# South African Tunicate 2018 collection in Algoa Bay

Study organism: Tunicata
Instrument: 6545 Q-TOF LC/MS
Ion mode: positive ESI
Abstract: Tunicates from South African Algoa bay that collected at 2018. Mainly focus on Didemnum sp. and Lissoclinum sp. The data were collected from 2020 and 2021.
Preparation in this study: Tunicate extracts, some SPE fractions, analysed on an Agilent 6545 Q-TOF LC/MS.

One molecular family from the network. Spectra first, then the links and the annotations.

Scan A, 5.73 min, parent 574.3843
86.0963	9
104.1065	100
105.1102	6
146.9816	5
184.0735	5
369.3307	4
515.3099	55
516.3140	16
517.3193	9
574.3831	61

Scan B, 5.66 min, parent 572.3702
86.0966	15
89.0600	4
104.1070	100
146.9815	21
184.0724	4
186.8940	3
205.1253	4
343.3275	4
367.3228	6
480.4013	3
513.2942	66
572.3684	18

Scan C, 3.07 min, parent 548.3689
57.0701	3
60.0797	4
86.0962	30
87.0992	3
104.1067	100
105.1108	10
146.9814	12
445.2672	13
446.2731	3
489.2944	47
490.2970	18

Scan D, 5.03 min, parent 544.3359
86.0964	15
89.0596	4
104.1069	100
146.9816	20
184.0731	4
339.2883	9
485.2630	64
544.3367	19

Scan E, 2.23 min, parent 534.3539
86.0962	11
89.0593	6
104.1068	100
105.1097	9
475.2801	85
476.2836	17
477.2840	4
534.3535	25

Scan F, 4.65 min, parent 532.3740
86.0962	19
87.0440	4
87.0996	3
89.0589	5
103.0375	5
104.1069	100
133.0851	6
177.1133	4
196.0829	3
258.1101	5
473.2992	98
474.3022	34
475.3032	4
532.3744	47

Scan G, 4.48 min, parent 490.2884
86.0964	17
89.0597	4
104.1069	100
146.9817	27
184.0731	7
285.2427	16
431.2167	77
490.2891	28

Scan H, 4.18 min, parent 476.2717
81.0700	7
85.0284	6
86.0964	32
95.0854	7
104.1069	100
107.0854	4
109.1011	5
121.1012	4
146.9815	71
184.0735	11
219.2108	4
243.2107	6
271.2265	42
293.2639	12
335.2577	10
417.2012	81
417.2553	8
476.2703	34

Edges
B - D: 28.0344 (+C2H4)
D - G: 54.0475 (+C4H6)
A - D: 30.0485 (+C2H6)
G - H: 14.0167 (+CH2)
A - E: 40.0305 (+C3H4)
A - F: 42.0103 (+C2H2O)
A - C: 26.0154 (+C2H2)

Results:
D: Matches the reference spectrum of LPC 18:1: C26H52NO7P, ion [M+Na]+. Double-bond position and branching are not determined. Compound class: lysophosphatidylcholine.
B: Fragments: 513.2942 C25H47NaO7P+, 146.9815 C2H5NaO4P+, 104.1070 C5H14NO+, 86.0966 C5H12N+. Likely formula C28H56NO7P ([M+Na]+, ion C28H56NNaO7P+). Likely class: Glycerophospholipids.
G: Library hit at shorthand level: LPC 14:0 | C22H46NO7P | [M+Na]+. Compound class: lysophosphatidylcholine.
A: Likely formula C28H58NO7P ([M+Na]+, ion C28H58NNaO7P+). Likely class: Glycerophospholipids.
H: Ion formula C21H44NNaO7P+; adduct and structure open. Likely class: Glycerophospholipids.
E: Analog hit: LPC O-18:0 | [M+Na]+ | delta +1.9793 | +O -CH2. Ion C25H54NNaO7P+, neutral C25H54NO7P. The link is tentative.
F: Lipid LPC O-18:0 (C26H56NO6P, [M+Na]+), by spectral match. The spectrum gives chain length, not branching or attachment site. (ether lysophosphatidylcholine)
C: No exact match. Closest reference: LPC 20:0 ([M+Na]+ 574.3843), shifted by -26.0157 (-C2H2). Ion C26H56NNaO7P+, neutral C26H56NO7P. Most simply C2H2 fewer, position undetermined. The formula is firmer than the structure.
